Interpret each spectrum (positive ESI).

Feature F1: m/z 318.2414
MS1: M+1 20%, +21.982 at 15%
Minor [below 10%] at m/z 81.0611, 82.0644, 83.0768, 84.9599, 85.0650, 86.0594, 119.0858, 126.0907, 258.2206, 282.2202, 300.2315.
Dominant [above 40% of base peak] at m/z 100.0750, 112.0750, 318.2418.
Unknown. Retention 8.3 min. CE 40.

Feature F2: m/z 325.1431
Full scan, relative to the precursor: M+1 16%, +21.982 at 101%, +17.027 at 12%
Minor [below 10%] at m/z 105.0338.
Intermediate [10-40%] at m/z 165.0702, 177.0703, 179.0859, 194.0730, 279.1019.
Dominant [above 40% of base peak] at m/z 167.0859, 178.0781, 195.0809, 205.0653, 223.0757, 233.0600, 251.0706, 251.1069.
Likely formula C20H20O4 ([M+H]+, ion C20H21O4+). (p = 0.95). Retention 8.1 min. CE 40.
Peaks: m/z 105.0338 C7H5O+; m/z 165.0702 C13H9+ (loss of C7H12O4); m/z 167.0859 C13H11+ (loss of C7H10O4); m/z 177.0703 C14H9+ (loss of C6H12O4); m/z 178.0781 C14H10+•; m/z 179.0859 C14H11+ (loss of C6H10O4); m/z 194.0730 C14H10O+•; m/z 195.0809 C14H11O+ (loss of C6H10O3); m/z 205.0653 C15H9O+ (loss of C5H12O3); m/z 223.0757 C15H11O2+ (loss of C5H10O2); m/z 251.0706 C16H11O3+ (loss of C4H10O); m/z 251.1069 C17H15O2+ (loss of C3H6O2); m/z 279.1019 C18H15O3+ (loss of C2H6O)
Chance of each structure for C20H20O4 [M+H]+: 0.34 diethyl (E)-2,3-diphenylbut-2-enedioate, CCOC(=O)C(=C(C(=O)OCC)c1ccccc1)c1ccccc1; 0.66 other

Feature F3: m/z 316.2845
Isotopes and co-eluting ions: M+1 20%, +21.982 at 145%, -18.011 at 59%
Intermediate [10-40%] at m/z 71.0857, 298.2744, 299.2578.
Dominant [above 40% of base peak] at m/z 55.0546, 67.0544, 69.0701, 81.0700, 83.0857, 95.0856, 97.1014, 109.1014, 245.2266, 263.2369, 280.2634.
Composition C18H38NO3+; not identified further. (p = 1.00). Retention 8.2 min. CE 40.
Peaks: m/z 55.0546 C4H7+; m/z 67.0544 C5H7+; m/z 69.0701 C5H9+; m/z 71.0857 C5H11+; m/z 81.0700 C6H9+; m/z 83.0857 C6H11+; m/z 95.0856 C7H11+; m/z 97.1014 C7H13+; m/z 109.1014 C8H13+; m/z 245.2266 C18H29+ (loss of H9NO3); m/z 263.2369 C18H31O+ (loss of 2 H2O + NH3); m/z 280.2634 C18H34NO+ (loss of 2 H2O); m/z 298.2744 C18H36NO2+ (loss of H2O); m/z 299.2578 C18H35O3+ (loss of NH3)

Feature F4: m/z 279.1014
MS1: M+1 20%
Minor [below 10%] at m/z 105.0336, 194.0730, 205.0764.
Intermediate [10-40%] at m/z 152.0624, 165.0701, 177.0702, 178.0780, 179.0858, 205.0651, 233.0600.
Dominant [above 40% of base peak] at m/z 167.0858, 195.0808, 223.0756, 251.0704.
Composition C18H15O3+; not identified further. (p = 1.00). Retention 8.1 min. CE 40.
Peaks: m/z 105.0336 C7H5O+ (loss of C11H10O2); m/z 152.0624 C12H8+•; m/z 165.0701 C13H9+ (loss of C5H6O3); m/z 167.0858 C13H11+ (loss of C5H4O3); m/z 177.0702 C14H9+ (loss of C4H6O3); m/z 178.0780 C14H10+•; m/z 179.0858 C14H11+ (loss of C4H4O3); m/z 195.0808 C14H11O+ (loss of C4H4O2); m/z 205.0651 C15H9O+ (loss of C3H6O2); m/z 223.0756 C15H11O2+ (loss of C3H4O); m/z 233.0600 C16H9O2+ (loss of C2H6O); m/z 251.0704 C16H11O3+ (loss of C2H4)

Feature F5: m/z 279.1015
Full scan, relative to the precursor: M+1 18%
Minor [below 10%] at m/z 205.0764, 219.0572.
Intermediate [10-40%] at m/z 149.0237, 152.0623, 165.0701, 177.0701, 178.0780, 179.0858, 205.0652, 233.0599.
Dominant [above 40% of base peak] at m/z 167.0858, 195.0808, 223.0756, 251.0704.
Likely formula C18H14O3 ([M+H]+, ion C18H15O3+). (p = 0.93). Retention 8.4 min. CE 40.
Peaks: m/z 149.0237 C8H5O3+ (loss of C10H10); m/z 152.0623 C12H8+•; m/z 165.0701 C13H9+ (loss of C5H6O3); m/z 167.0858 C13H11+ (loss of C5H4O3); m/z 177.0701 C14H9+ (loss of C4H6O3); m/z 178.0780 C14H10+•; m/z 179.0858 C14H11+ (loss of C4H4O3); m/z 195.0808 C14H11O+ (loss of C4H4O2); m/z 205.0652 C15H9O+ (loss of C3H6O2); m/z 223.0756 C15H11O2+ (loss of C3H4O); m/z 233.0599 C16H9O2+ (loss of C2H6O); m/z 251.0704 C16H11O3+ (loss of C2H4)
Chance of each structure for C18H14O3 [M+H]+: 0.34 2-ethoxy-3-phenylnaphthalene-1,4-dione, CCOC1=C(c2ccccc2)C(=O)c2ccccc2C1=O; 0.12 2-ethoxy-6-phenylnaphthalene-1,4-dione, CCOC1=CC(=O)c2cc(-c3ccccc3)ccc2C1=O; 0.05 2-(4-ethoxyphenyl)naphthalene-1,4-dione, CCOc1ccc(C2=CC(=O)c3ccccc3C2=O)cc1; 0.03 2-ethoxy-5-phenylnaphthalene-1,4-dione, CCOC1=CC(=O)c2c(cccc2-c2ccccc2)C1=O; 0.46 other

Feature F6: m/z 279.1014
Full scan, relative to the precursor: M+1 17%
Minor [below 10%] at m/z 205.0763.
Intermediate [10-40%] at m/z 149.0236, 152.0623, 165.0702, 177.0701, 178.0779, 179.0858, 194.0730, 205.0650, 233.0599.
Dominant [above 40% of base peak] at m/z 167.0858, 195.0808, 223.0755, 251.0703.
Likely formula C18H14O3 ([M+H]+, ion C18H15O3+). (p = 0.94). Retention 8.2 min. CE 40.
Peaks: m/z 149.0236 C8H5O3+ (loss of C10H10); m/z 152.0623 C12H8+•; m/z 165.0702 C13H9+ (loss of C5H6O3); m/z 167.0858 C13H11+ (loss of C5H4O3); m/z 177.0701 C14H9+ (loss of C4H6O3); m/z 178.0779 C14H10+•; m/z 179.0858 C14H11+ (loss of C4H4O3); m/z 194.0730 C14H10O+•; m/z 195.0808 C14H11O+ (loss of C4H4O2); m/z 205.0650 C15H9O+ (loss of C3H6O2); m/z 223.0755 C15H11O2+ (loss of C3H4O); m/z 233.0599 C16H9O2+ (loss of C2H6O); m/z 251.0703 C16H11O3+ (loss of C2H4)
Chance of each structure for C18H14O3 [M+H]+: 0.34 2-ethoxy-3-phenylnaphthalene-1,4-dione, CCOC1=C(c2ccccc2)C(=O)c2ccccc2C1=O; 0.12 2-ethoxy-6-phenylnaphthalene-1,4-dione, CCOC1=CC(=O)c2cc(-c3ccccc3)ccc2C1=O; 0.05 2-(4-ethoxyphenyl)naphthalene-1,4-dione, CCOc1ccc(C2=CC(=O)c3ccccc3C2=O)cc1; 0.03 2-ethoxy-5-phenylnaphthalene-1,4-dione, CCOC1=CC(=O)c2c(cccc2-c2ccccc2)C1=O; 0.46 other

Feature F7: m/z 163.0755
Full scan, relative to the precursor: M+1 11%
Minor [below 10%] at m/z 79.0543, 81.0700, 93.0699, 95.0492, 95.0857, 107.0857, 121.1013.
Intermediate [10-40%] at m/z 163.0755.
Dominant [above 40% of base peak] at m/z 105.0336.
Composition C10H11O2+; not identified further. (p = 1.00). Retention 8.5 min. CE 40.
Peaks: m/z 95.0492 C6H7O+ (loss of C4H4O); m/z 105.0336 C7H5O+ (loss of C3H6O); m/z 163.0755 precursor

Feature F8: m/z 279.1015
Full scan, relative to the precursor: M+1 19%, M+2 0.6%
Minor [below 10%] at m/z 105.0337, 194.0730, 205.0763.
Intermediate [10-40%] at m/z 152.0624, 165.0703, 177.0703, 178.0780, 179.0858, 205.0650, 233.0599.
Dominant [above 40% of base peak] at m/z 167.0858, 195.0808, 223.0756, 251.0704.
Likely formula C18H14O3 ([M+H]+, ion C18H15O3+). (p = 0.94). Retention 8.2 min. CE 40.
Peaks: m/z 105.0337 C7H5O+ (loss of C11H10O2); m/z 152.0624 C12H8+•; m/z 165.0703 C13H9+ (loss of C5H6O3); m/z 167.0858 C13H11+ (loss of C5H4O3); m/z 177.0703 C14H9+ (loss of C4H6O3); m/z 178.0780 C14H10+•; m/z 179.0858 C14H11+ (loss of C4H4O3); m/z 195.0808 C14H11O+ (loss of C4H4O2); m/z 205.0650 C15H9O+ (loss of C3H6O2); m/z 223.0756 C15H11O2+ (loss of C3H4O); m/z 233.0599 C16H9O2+ (loss of C2H6O); m/z 251.0704 C16H11O3+ (loss of C2H4)
Chance of each structure for C18H14O3 [M+H]+: 0.34 2-ethoxy-3-phenylnaphthalene-1,4-dione, CCOC1=C(c2ccccc2)C(=O)c2ccccc2C1=O; 0.12 2-ethoxy-6-phenylnaphthalene-1,4-dione, CCOC1=CC(=O)c2cc(-c3ccccc3)ccc2C1=O; 0.05 2-(4-ethoxyphenyl)naphthalene-1,4-dione, CCOc1ccc(C2=CC(=O)c3ccccc3C2=O)cc1; 0.03 2-ethoxy-5-phenylnaphthalene-1,4-dione, CCOC1=CC(=O)c2c(cccc2-c2ccccc2)C1=O; 0.46 other

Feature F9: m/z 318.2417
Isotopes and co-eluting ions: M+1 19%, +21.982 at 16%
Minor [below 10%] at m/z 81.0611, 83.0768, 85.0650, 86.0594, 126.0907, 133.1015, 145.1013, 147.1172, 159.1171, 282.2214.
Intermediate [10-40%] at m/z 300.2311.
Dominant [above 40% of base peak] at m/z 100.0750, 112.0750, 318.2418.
Not annotated. Retention 8.2 min. CE 40.

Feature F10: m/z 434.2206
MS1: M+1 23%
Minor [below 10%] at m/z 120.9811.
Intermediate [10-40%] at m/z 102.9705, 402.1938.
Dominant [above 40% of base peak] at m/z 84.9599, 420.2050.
Not annotated. Retention 8.2 min. CE 40.

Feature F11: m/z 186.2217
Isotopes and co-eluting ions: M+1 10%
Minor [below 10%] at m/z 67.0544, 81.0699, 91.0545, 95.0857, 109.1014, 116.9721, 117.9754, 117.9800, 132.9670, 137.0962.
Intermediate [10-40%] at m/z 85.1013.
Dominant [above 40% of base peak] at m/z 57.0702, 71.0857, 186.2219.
Composition C12H28N+; not identified further. (p = 1.00). Retention 7.8 min. CE 40.
Peaks: m/z 57.0702 C4H9+ (loss of C8H19N); m/z 71.0857 C5H11+ (loss of C7H17N); m/z 85.1013 C6H13+ (loss of C6H15N); m/z 186.2219 precursor

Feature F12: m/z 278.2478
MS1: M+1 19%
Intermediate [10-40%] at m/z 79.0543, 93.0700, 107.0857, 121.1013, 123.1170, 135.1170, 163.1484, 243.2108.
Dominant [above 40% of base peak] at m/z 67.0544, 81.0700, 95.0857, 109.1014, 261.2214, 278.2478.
Composition C18H32NO+; not identified further. Class: Fatty Acyls. (p = 0.98). Retention 8.4 min. CE 40.
Peaks: m/z 67.0544 C5H7+; m/z 79.0543 C6H7+ (loss of C12H25NO); m/z 81.0700 C6H9+ (loss of C12H23NO); m/z 93.0700 C7H9+ (loss of C11H23NO); m/z 95.0857 C7H11+ (loss of C11H21NO); m/z 107.0857 C8H11+ (loss of C10H21NO); m/z 109.1014 C8H13+ (loss of C10H19NO); m/z 121.1013 C9H13+ (loss of C9H19NO); m/z 123.1170 C9H15+ (loss of C9H17NO); m/z 135.1170 C10H15+ (loss of C8H17NO); m/z 163.1484 C12H19+ (loss of C6H13NO); m/z 243.2108 C18H27+ (loss of H2O + NH3); m/z 261.2214 C18H29O+ (loss of NH3); m/z 278.2478 precursor

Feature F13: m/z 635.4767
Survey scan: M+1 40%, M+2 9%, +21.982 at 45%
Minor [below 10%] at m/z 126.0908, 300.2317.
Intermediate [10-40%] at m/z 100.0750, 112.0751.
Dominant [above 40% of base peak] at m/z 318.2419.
Not annotated. Retention 8.1 min. CE 40.

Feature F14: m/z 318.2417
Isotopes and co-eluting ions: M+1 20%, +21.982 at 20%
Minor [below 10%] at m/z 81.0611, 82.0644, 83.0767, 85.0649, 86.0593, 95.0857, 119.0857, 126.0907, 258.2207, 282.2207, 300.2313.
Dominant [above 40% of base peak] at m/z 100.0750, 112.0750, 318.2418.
No annotation. Retention 8.1 min. CE 40.

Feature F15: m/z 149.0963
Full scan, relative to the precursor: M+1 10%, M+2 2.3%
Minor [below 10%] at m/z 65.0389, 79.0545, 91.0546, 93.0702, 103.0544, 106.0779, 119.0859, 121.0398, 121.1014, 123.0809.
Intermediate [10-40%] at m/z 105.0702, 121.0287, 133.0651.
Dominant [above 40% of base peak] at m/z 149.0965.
Composition C10H13O+; not identified further. (p = 1.00). Retention 8.1 min. CE 40.
Peaks: m/z 65.0389 C5H5+ (loss of C5H8O); m/z 79.0545 C6H7+ (loss of C4H6O); m/z 91.0546 C7H7+ (loss of C3H6O); m/z 93.0702 C7H9+ (loss of C3H4O); m/z 103.0544 C8H7+ (loss of C2H6O); m/z 105.0702 C8H9+ (loss of C2H4O); m/z 106.0779 C8H10+•; m/z 119.0859 C9H11+ (loss of CH2O); m/z 121.1014 C9H13+ (loss of CO); m/z 123.0809 C8H11O+ (loss of C2H2); m/z 133.0651 C9H9O+ (loss of CH4); m/z 149.0965 precursor
Chance of each structure: 0.22 Mesitaldehyde, Cc1cc(C)c(C=O)c(C)c1 as [M+H]+; 0.06 durohydroquinone, Cc1c(C)c(O)c(C)c(C)c1O as [M+H-H2O]+; 0.72 other

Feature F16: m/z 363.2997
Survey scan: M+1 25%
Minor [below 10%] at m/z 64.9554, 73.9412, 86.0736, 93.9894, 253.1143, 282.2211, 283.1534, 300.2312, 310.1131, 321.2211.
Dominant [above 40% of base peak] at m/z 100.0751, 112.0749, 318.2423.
No confident match or formula. Retention 8.2 min. CE 40.

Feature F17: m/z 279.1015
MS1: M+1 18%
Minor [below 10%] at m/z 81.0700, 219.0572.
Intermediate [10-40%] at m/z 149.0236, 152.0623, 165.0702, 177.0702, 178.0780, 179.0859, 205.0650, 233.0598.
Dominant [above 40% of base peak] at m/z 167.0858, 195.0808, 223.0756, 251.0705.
Likely formula C18H14O3 ([M+H]+, ion C18H15O3+). (p = 0.92). Retention 8.4 min. CE 40.
Peaks: m/z 81.0700 C6H9+ (loss of C12H6O3); m/z 149.0236 C8H5O3+ (loss of C10H10); m/z 152.0623 C12H8+•; m/z 165.0702 C13H9+ (loss of C5H6O3); m/z 167.0858 C13H11+ (loss of C5H4O3); m/z 177.0702 C14H9+ (loss of C4H6O3); m/z 178.0780 C14H10+•; m/z 179.0859 C14H11+ (loss of C4H4O3); m/z 195.0808 C14H11O+ (loss of C4H4O2); m/z 205.0650 C15H9O+ (loss of C3H6O2); m/z 223.0756 C15H11O2+ (loss of C3H4O); m/z 233.0598 C16H9O2+ (loss of C2H6O); m/z 251.0705 C16H11O3+ (loss of C2H4)
Chance of each structure for C18H14O3 [M+H]+: 0.34 2-ethoxy-3-phenylnaphthalene-1,4-dione, CCOC1=C(c2ccccc2)C(=O)c2ccccc2C1=O; 0.12 2-ethoxy-6-phenylnaphthalene-1,4-dione, CCOC1=CC(=O)c2cc(-c3ccccc3)ccc2C1=O; 0.05 2-(4-ethoxyphenyl)naphthalene-1,4-dione, CCOc1ccc(C2=CC(=O)c3ccccc3C2=O)cc1; 0.03 2-ethoxy-5-phenylnaphthalene-1,4-dione, CCOC1=CC(=O)c2c(cccc2-c2ccccc2)C1=O; 0.46 other

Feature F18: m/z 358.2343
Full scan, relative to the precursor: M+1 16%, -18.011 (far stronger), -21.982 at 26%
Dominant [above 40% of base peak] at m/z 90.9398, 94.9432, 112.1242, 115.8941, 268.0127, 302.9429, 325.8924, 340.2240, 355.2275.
Not annotated. Retention 8.2 min. CE 40.

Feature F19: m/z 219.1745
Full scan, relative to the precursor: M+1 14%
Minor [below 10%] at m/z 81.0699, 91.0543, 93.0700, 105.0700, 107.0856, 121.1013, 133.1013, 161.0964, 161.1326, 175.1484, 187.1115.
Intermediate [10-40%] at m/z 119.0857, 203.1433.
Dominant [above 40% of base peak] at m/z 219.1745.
Composition C15H23O+; not identified further. (p = 1.00). Retention 8.4 min. CE 40.
Peaks: m/z 81.0699 C6H9+ (loss of C9H14O); m/z 91.0543 C7H7+ (loss of C8H16O); m/z 93.0700 C7H9+ (loss of C8H14O); m/z 105.0700 C8H9+ (loss of C7H14O); m/z 107.0856 C8H11+ (loss of C7H12O); m/z 119.0857 C9H11+ (loss of C6H12O); m/z 121.1013 C9H13+ (loss of C6H10O); m/z 133.1013 C10H13+ (loss of C5H10O); m/z 161.0964 C11H13O+ (loss of C4H10); m/z 161.1326 C12H17+ (loss of C3H6O); m/z 175.1484 C13H19+ (loss of C2H4O); m/z 203.1433 C14H19O+ (loss of CH4); m/z 219.1745 precursor

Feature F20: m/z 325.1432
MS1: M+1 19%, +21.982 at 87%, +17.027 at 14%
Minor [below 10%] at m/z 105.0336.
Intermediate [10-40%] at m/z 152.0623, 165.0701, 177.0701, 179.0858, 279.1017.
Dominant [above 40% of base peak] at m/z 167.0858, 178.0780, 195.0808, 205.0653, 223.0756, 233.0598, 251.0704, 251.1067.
Likely formula C20H20O4 ([M+H]+, ion C20H21O4+). (p = 0.94). Retention 8.2 min. CE 40.
Peaks: m/z 105.0336 C7H5O+; m/z 152.0623 C12H8+•; m/z 165.0701 C13H9+ (loss of C7H12O4); m/z 167.0858 C13H11+ (loss of C7H10O4); m/z 177.0701 C14H9+ (loss of C6H12O4); m/z 178.0780 C14H10+•; m/z 179.0858 C14H11+ (loss of C6H10O4); m/z 195.0808 C14H11O+ (loss of C6H10O3); m/z 205.0653 C15H9O+ (loss of C5H12O3); m/z 223.0756 C15H11O2+ (loss of C5H10O2); m/z 251.0704 C16H11O3+ (loss of C4H10O); m/z 251.1067 C17H15O2+ (loss of C3H6O2); m/z 279.1017 C18H15O3+ (loss of C2H6O)
Chance of each structure for C20H20O4 [M+H]+: 0.34 diethyl (E)-2,3-diphenylbut-2-enedioate, CCOC(=O)C(=C(C(=O)OCC)c1ccccc1)c1ccccc1; 0.66 other

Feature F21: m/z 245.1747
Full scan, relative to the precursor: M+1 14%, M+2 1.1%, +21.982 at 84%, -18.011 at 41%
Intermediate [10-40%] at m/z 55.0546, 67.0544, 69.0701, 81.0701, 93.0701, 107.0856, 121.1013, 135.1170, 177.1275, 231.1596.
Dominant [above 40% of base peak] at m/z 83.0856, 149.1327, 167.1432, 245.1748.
Likely formula C13H24O4 ([M+H]+, ion C13H25O4+). (p = 0.96). Retention 8.0 min. CE 40.
Peaks: m/z 55.0546 C4H7+ (loss of C9H18O4); m/z 67.0544 C5H7+ (loss of C8H18O4); m/z 69.0701 C5H9+ (loss of C8H16O4); m/z 81.0701 C6H9+ (loss of C7H16O4); m/z 83.0856 C6H11+ (loss of C7H14O4); m/z 93.0701 C7H9+ (loss of C6H16O4); m/z 107.0856 C8H11+ (loss of C5H14O4); m/z 121.1013 C9H13+ (loss of C4H12O4); m/z 135.1170 C10H15+ (loss of C3H10O4); m/z 149.1327 C11H17+ (loss of C2H8O4); m/z 167.1432 C11H19O+ (loss of C2H6O3); m/z 177.1275 C12H17O+ (loss of CH8O3); m/z 231.1596 C12H23O4+ (loss of CH2); m/z 245.1748 precursor
Chance of each structure for C13H24O4 [M+H]+: 0.15 12-methoxy-12-oxododecanoic acid, COC(=O)CCCCCCCCCCC(=O)O; 0.03 Brassylic acid, O=C(O)CCCCCCCCCCCC(=O)O; 0.82 other

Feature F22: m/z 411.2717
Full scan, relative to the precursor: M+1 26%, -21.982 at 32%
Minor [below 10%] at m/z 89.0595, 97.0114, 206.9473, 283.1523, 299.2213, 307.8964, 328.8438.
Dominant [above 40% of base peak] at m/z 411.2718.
Unknown. Retention 8.2 min. CE 40.

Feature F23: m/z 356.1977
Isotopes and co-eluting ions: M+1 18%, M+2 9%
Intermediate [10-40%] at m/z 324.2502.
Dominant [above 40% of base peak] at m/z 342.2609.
Unknown. Retention 8.2 min. CE 40.

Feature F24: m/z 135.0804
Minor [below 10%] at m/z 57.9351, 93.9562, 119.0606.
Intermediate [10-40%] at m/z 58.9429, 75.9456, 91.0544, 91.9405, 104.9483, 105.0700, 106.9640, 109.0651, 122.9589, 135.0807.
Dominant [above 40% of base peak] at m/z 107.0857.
Composition C9H11O+; not identified further. (p = 1.00). Retention 7.9 min. CE 40.
Peaks: m/z 91.0544 C7H7+ (loss of C2H4O); m/z 105.0700 C8H9+ (loss of CH2O); m/z 107.0857 C8H11+ (loss of CO); m/z 109.0651 C7H9O+ (loss of C2H2); m/z 135.0807 precursor
Chance of each structure for C9H10O [M+H]+: 0.06 2,4-Dimethylbenzaldehyde, Cc1ccc(C=O)c(C)c1; 0.06 3,4-Dimethylbenzaldehyde, Cc1ccc(C=O)cc1C; 0.05 3,5-Dimethylbenzaldehyde, Cc1cc(C)cc(C=O)c1; 0.83 other

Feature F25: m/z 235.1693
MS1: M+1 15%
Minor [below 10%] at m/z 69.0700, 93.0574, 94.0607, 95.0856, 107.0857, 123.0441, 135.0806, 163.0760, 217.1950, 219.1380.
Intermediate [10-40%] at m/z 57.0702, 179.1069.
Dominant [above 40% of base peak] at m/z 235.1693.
Composition C15H23O2+; not identified further. (p = 1.00). Retention 8.3 min. CE 40.
Peaks: m/z 57.0702 C4H9+ (loss of C11H14O2); m/z 123.0441 C7H7O2+ (loss of C8H16); m/z 179.1069 C11H15O2+ (loss of C4H8); m/z 235.1693 precursor

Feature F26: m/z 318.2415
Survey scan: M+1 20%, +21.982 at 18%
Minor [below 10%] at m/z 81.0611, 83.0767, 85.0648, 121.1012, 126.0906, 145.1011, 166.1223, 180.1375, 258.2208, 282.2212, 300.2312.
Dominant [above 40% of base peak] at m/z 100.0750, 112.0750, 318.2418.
Unknown. Retention 8.2 min. CE 40.

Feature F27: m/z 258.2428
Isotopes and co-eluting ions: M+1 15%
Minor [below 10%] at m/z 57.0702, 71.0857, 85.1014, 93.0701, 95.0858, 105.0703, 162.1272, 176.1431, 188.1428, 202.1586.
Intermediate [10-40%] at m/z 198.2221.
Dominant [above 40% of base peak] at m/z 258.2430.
Likely formula C15H31NO2 ([M+H]+, ion C15H32NO2+). (p = 0.96). Retention 8.2 min. CE 40.
Peaks: m/z 57.0702 C4H9+; m/z 198.2221 C13H28N+ (loss of C2H4O2); m/z 258.2430 precursor
Chance of each structure for C15H31NO2 [M+H]+: 0.51 3-(dodecylamino)propanoic acid, CCCCCCCCCCCCNCCC(=O)O; 0.49 other

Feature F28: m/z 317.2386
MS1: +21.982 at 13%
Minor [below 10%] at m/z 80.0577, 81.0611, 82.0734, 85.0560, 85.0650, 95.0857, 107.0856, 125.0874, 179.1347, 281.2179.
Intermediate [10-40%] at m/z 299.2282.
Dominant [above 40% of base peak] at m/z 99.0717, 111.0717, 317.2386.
No annotation. Retention 8.1 min. CE 40.

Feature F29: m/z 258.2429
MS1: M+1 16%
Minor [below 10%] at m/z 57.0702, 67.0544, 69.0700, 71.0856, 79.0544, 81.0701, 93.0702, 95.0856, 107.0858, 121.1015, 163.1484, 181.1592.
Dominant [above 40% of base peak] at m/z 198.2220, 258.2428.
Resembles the [M+H]+ spectrum of Imagabalin (CCCC(C)CC(N)CC(=O)O, m/z 174.1489); the precursor differs by +C6H12. Formula C15H31NO2, [M+H]+. The link is tentative. Retention 8.5 min. CE 40.
Peaks: m/z 57.0702 C4H9+; m/z 67.0544 C5H7+ (loss of C10H25NO2); m/z 69.0700 C5H9+ (loss of C10H23NO2); m/z 71.0856 C5H11+ (loss of C10H21NO2); m/z 79.0544 C6H7+ (loss of C9H25NO2); m/z 81.0701 C6H9+ (loss of C9H23NO2); m/z 93.0702 C7H9+ (loss of C8H23NO2); m/z 95.0856 C7H11+ (loss of C8H21NO2); m/z 121.1015 C9H13+ (loss of C6H19NO2); m/z 163.1484 C12H19+ (loss of C3H13NO2); m/z 181.1592 C12H21O+ (loss of C3H11NO); m/z 198.2220 C13H28N+ (loss of C2H4O2); m/z 258.2428 precursor

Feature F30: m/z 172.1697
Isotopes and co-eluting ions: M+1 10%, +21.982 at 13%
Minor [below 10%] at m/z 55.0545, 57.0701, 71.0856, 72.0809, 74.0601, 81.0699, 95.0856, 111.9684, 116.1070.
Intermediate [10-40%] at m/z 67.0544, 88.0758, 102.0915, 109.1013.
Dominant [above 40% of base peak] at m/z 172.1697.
Likely formula C10H21NO ([M+H]+, ion C10H22NO+). (p = 0.95). Retention 7.9 min. CE 40.
Peaks: m/z 55.0545 C4H7+ (loss of C6H15NO); m/z 57.0701 C4H9+ (loss of C6H13NO); m/z 67.0544 C5H7+ (loss of C5H15NO); m/z 71.0856 C5H11+ (loss of C5H11NO); m/z 72.0809 C4H10N+ (loss of C6H12O); m/z 74.0601 C3H8NO+ (loss of C7H14); m/z 81.0699 C6H9+ (loss of C4H13NO); m/z 88.0758 C4H10NO+ (loss of C6H12); m/z 95.0856 C7H11+ (loss of C3H11NO); m/z 102.0915 C5H12NO+ (loss of C5H10); m/z 109.1013 C8H13+ (loss of C2H9NO); m/z 116.1070 C6H14NO+ (loss of C4H8); m/z 172.1697 precursor
Chance of each structure for C10H21NO [M+H]+: 0.44 Decanamide, CCCCCCCCCC(N)=O; 0.56 other

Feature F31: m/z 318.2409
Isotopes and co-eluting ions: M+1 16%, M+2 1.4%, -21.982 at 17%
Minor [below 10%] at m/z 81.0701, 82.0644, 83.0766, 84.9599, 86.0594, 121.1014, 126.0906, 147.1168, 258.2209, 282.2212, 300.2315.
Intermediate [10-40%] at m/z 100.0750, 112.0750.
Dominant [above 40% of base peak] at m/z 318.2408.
Composition C18H33NNaO2+; not identified further. This ion alone may not settle the call. (p = 0.92). Retention 8.4 min. CE 40.
Peaks: m/z 100.0750 C5H10NO+; m/z 112.0750 C6H10NO+; m/z 300.2315 C18H31NNaO+ (loss of H2O); m/z 318.2408 precursor

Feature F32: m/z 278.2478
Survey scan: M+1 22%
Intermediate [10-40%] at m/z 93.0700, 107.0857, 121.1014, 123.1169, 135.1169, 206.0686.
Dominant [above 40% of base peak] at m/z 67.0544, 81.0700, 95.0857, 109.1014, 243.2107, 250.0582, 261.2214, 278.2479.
Composition C18H32NO+; not identified further. (p = 0.98). Retention 8.4 min. CE 40.
Peaks: m/z 67.0544 C5H7+; m/z 81.0700 C6H9+ (loss of C12H23NO); m/z 93.0700 C7H9+ (loss of C11H23NO); m/z 95.0857 C7H11+ (loss of C11H21NO); m/z 107.0857 C8H11+ (loss of C10H21NO); m/z 109.1014 C8H13+ (loss of C10H19NO); m/z 121.1014 C9H13+ (loss of C9H19NO); m/z 123.1169 C9H15+ (loss of C9H17NO); m/z 135.1169 C10H15+ (loss of C8H17NO); m/z 243.2107 C18H27+ (loss of H2O + NH3); m/z 261.2214 C18H29O+ (loss of NH3); m/z 278.2479 precursor

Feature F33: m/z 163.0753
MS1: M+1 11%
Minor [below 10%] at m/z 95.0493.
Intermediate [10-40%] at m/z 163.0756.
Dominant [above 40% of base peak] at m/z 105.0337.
Composition C10H11O2+; not identified further. (p = 1.00). Retention 8.3 min. CE 40.
Peaks: m/z 95.0493 C6H7O+ (loss of C4H4O); m/z 105.0337 C7H5O+ (loss of C3H6O); m/z 163.0756 precursor

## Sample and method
Sample origin: Mus musculus
MS platform: Thermo Q Exactive HF hybrid Orbitrap
Genotype: wild type
Treatment: cold exposure 4 C
Time: 2 days
Method: positive mode, BEH C18
Material: brown adipose tissue
Project: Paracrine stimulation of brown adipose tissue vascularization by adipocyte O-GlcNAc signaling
